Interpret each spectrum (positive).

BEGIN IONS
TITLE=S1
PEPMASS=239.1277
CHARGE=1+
81.071 18
83.051 16
91.055 21 C7H7+
93.070 25 C7H9+
95.050 18 C6H7O+
95.086 16 C7H11+
105.034 53 C7H5O+
105.070 30 C8H9+
107.086 37 C8H11+
109.065 20 C7H9O+
109.101 30 C8H13+
119.086 35 C9H11+
121.065 19 C8H9O+
123.081 22 C8H11O+
133.101 44 C10H13+
135.117 17 C10H15+
137.060 21 C8H9O2+
137.096 23 C9H13O+
139.075 18 C8H11O2+
143.086 17 C11H11+ (C2H8O4 lost)
147.080 32 C10H11O+ (C3H8O3 lost)
147.117 15 C11H15+ (C2H4O4 lost)
151.112 19 C10H15O+ (C3H4O3 lost)
161.096 61 C11H13O+ (C2H6O3 lost)
163.075 44 C10H11O2+ (C3H8O2 lost)
165.066 20
165.091 22 C10H13O2+ (C3H6O2 lost)
179.070 29 C10H11O3+ (C3H8O lost)
179.107 100 C11H15O2+ (C2H4O2 lost)
181.086 18 C10H13O3+ (C3H6O lost)
189.091 23 C12H13O2+ (CH6O2 lost)
197.117 31 C11H17O3+ (C2H2O lost)
207.102 41 C12H15O3+ (CH4O lost)
221.117 25 C13H17O3+ (H2O lost)
221.153 23
239.126 49 C13H19O4+ (precursor)
END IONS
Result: Ion C13H19O4+, likely [M+H]+ of C13H18O4; structure open. Confidence 0.84. RT = 7.4 min

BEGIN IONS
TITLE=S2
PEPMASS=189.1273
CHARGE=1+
79.054 3 C6H7+
81.070 4 C6H9+
83.049 2 C5H7O+
91.055 6 C7H7+ (C6H10O lost)
93.070 4 C7H9+ (C6H8O lost)
95.050 2 C6H7O+ (C7H10 lost)
95.086 2 C7H11+ (C6H6O lost)
105.070 11 C8H9+ (C5H8O lost)
107.050 2 C7H7O+ (C6H10 lost)
107.086 3 C8H11+ (C5H6O lost)
117.070 4 C9H9+ (C4H8O lost)
119.086 17 C9H11+ (C4H6O lost)
121.101 3 C9H13+ (C4H4O lost)
128.062 4
129.070 9 C10H9+ (C3H8O lost)
130.078 2
131.086 6 C10H11+ (C3H6O lost)
133.065 5 C9H9O+ (C4H8 lost)
133.101 12 C10H13+ (C3H4O lost)
139.112 3 C9H15O+ (C4H2 lost)
143.086 11 C11H11+ (C2H6O lost)
145.065 3 C10H9O+ (C3H8 lost)
145.101 17 C11H13+ (C2H4O lost)
147.044 6
147.081 11 C10H11O+ (C3H6 lost)
147.117 17 C11H15+ (C2H2O lost)
156.093 21 C12H12+•
159.081 3 C11H11O+ (C2H6 lost)
159.117 9 C12H15+ (CH2O lost)
161.060 2
161.096 9 C11H13O+ (C2H4 lost)
161.133 7 C12H17+ (CO lost)
171.081 2
171.117 45 C13H15+ (H2O lost)
174.104 12 C12H14O+•
189.127 100 C13H17O+ (precursor)
END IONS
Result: The ion is C13H17O+. Confidence 1.00. RT = 7.3 min

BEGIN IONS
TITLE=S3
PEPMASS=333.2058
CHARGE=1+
79.055 69 C6H7+
81.070 76 C6H9+
91.055 90 C7H7+
93.070 80 C7H9+
95.050 60 C6H7O+
95.086 55 C7H11+
97.065 42 C6H9O+
99.045 41 C5H7O2+
105.070 100 C8H9+
107.049 48 C7H7O+
107.086 62 C8H11+
109.065 73 C7H9O+
117.070 63 C9H9+
119.086 92 C9H11+
121.065 58 C8H9O+
121.101 41 C9H13+
123.081 47 C8H11O+
129.070 64 C10H9+
131.086 82 C10H11+
133.065 56 C9H9O+
133.101 60 C10H13+
135.080 50 C9H11O+
143.086 62 C11H11+
145.101 66 C11H13+
147.080 90 C10H11O+
149.096 44 C10H13O+
157.101 51 C12H13+
159.080 47 C11H11O+
159.117 44 C12H15+
161.096 46 C11H13O+
169.101 44 C13H13+
171.117 46 C13H15+
175.075 57 C11H11O2+
297.185 60 C20H25O2+ (2 H2O lost)
315.196 59 C20H27O3+ (H2O lost)
333.206 77 C20H29O4+ (precursor)
END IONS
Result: The ion is C20H29O4+. Confidence 1.00. RT = 7.4 min

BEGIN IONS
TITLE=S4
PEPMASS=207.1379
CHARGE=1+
79.055 9 C6H7+
81.070 12 C6H9+
85.029 45 C4H5O2+
91.055 17 C7H7+
93.070 11 C7H9+
95.050 9 C6H7O+
95.086 7 C7H11+
105.070 39 C8H9+
107.086 18 C8H11+
109.065 19 C7H9O+ (C6H10O lost)
109.101 7 C8H13+ (C5H6O2 lost)
111.081 11 C7H11O+ (C6H8O lost)
117.070 7 C9H9+ (C4H10O2 lost)
119.086 47 C9H11+ (C4H8O2 lost)
121.101 21 C9H13+ (C4H6O2 lost)
123.081 12 C8H11O+ (C5H8O lost)
123.117 34 C9H15+ (C4H4O2 lost)
129.070 13 C10H9+ (C3H10O2 lost)
131.086 16 C10H11+ (C3H8O2 lost)
133.065 25 C9H9O+ (C4H10O lost)
133.101 17 C10H13+ (C3H6O2 lost)
143.086 13 C11H11+ (C2H8O2 lost)
145.101 18 C11H13+ (C2H6O2 lost)
147.080 41 C10H11O+ (C3H8O lost)
147.117 69 C11H15+ (C2H4O2 lost)
149.096 17 C10H13O+ (C3H6O lost)
151.075 15 C9H11O2+ (C4H8 lost)
156.093 20 C12H12+•
161.096 11 C11H13O+ (C2H6O lost)
161.132 11 C12H17+ (CH2O2 lost)
163.112 14 C11H15O+ (C2H4O lost)
165.127 10 C11H17O+ (C2H2O lost)
171.117 16 C13H15+ (2 H2O lost)
174.104 13 C12H14O+•
189.127 59 C13H17O+ (H2O lost)
207.138 100 C13H19O2+ (precursor)
END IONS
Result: Ion C13H19O2+, likely [M+H]+ of C13H18O2; structure open. Confidence 0.77. RT = 7.4 min

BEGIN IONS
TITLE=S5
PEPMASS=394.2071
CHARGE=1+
79.055 1
81.070 1
86.097 1
87.045 100 C4H7O2+
93.071 1
101.060 62 C5H9O2+
105.055 6 C4H9O3+
105.070 1
111.044 1
119.070 63 C5H11O3+
129.055 2
143.070 1
155.070 85 C8H11O3+
173.081 35 C8H13O4+
187.096 14 C9H15O4+
191.091 11 C8H15O5+
205.107 40 C9H17O5+
217.106 1
241.107 5
259.117 21 C12H19O6+
273.133 2
291.144 14 C13H23O7+
359.172 2
END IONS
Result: Ion C17H32NO9+, likely [M+NH4]+ of C17H28O9; structure open. Confidence 0.99. RT = 7.3 min

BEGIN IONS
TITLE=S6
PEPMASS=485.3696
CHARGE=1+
79.055 3
81.071 4
86.097 100 C5H12N+
91.055 4 C7H7+
93.070 4 C7H9+
95.050 3
95.086 3
97.065 2
105.070 4
107.049 3
107.086 3
109.065 3
109.102 2
117.070 3
119.086 4 C9H11+
121.065 3
121.101 2
123.081 4 C8H11O+
131.086 3
133.101 3
135.081 3
137.096 3
141.091 4
145.101 2
146.118 29 C7H16NO2+
147.080 4
151.076 2
161.096 2
165.091 3
183.102 4 C10H15O3+
199.181 49 C11H23N2O+
201.112 7 C10H17O4+
227.175 50 C12H23N2O2+
259.202 32 C13H27N2O3+
295.238 2
340.259 6 C18H34N3O3+
END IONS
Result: Ion C25H49N4O5+, likely [M+H]+ of C25H48N4O5; structure open. Confidence 0.95. RT = 7.3 min.
Possible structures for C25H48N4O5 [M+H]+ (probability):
COC(=O)C(CC(C)C)NC(=O)C(CC(C)C)NC(=O)C(CC(C)C)NC(=O)C(N)CC(C)C 34%
not listed 66%

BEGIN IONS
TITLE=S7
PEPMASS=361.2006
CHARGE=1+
79.055 44 C6H7+
81.070 50 C6H9+
91.055 52 C7H7+
93.070 45 C7H9+
95.050 34 C6H7O+
95.086 32 C7H11+
101.060 28 C5H9O2+
105.070 48 C8H9+
107.049 33 C7H7O+
107.086 36 C8H11+
109.065 56 C7H9O+
117.070 29 C9H9+
119.086 43 C9H11+
121.065 44 C8H9O+
129.070 33 C10H9+
131.086 39 C10H11+
133.065 25 C9H9O+
133.101 25 C10H13+
135.080 34 C9H11O+
137.060 26 C8H9O2+
143.086 32 C11H11+
145.101 37 C11H13+
147.081 36 C10H11O+
149.096 26 C10H13O+
157.101 40 C12H13+
159.080 30 C11H11O+
161.096 32 C11H13O+
169.101 27 C13H13+
173.096 27 C12H13O+
185.096 29 C13H13O+
269.154 45 C18H21O2+ (C3H8O3 lost)
287.165 28 C18H23O3+ (C3H6O2 lost)
311.164 45 C20H23O3+ (CH6O2 lost)
329.175 61 C20H25O4+ (CH4O lost)
343.192 25 C21H27O4+ (H2O lost)
361.202 100 C21H29O5+ (precursor)
END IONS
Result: The ion is C21H29O5+. Confidence 1.00. RT = 7.3 min

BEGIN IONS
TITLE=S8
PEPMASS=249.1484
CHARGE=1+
79.055 10 C6H7+
81.070 14 C6H9+
91.055 10 C7H7+
93.070 9 C7H9+
95.050 9 C6H7O+
105.070 13 C8H9+
107.049 8 C7H7O+
107.086 15 C8H11+
109.029 32 C6H5O2+
109.065 11 C7H9O+
119.086 13 C9H11+
121.101 8 C9H13+
129.070 11 C10H9+
133.065 8 C9H9O+
133.101 10 C10H13+
135.080 8 C9H11O+
137.060 33 C8H9O2+
143.085 12 C11H11+
145.101 9 C11H13+
147.080 11 C10H11O+
149.096 8 C10H13O+
157.101 10 C12H13+ (C3H8O3 lost)
161.096 13 C11H13O+ (C4H8O2 lost)
171.080 8 C12H11O+ (C3H10O2 lost)
171.117 10 C13H15+ (C2H6O3 lost)
175.075 15 C11H11O2+ (C4H10O lost)
175.112 9 C12H15O+ (C3H6O2 lost)
185.132 14 C14H17+ (CH2O2 + H2O lost)
189.091 17 C12H13O2+ (C3H8O lost)
189.127 16 C13H17O+ (C2H4O2 lost)
203.143 10 C14H19O+ (CH2O2 lost)
213.127 13 C15H17O+ (2 H2O lost)
217.086 10
217.123 9 C14H17O2+ (CH4O lost)
231.138 24 C15H19O2+ (H2O lost)
249.149 100 C15H21O3+ (precursor)
END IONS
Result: The ion is C15H21O3+. Confidence 1.00. RT = 7.3 min

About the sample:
Source given for the study: environmental samples
MS platform: Q Exactive
Sample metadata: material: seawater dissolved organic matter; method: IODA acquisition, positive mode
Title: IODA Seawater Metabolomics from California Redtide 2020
Tags: DOM, Redtide, California, IODA, DDA, LC-MS/MS
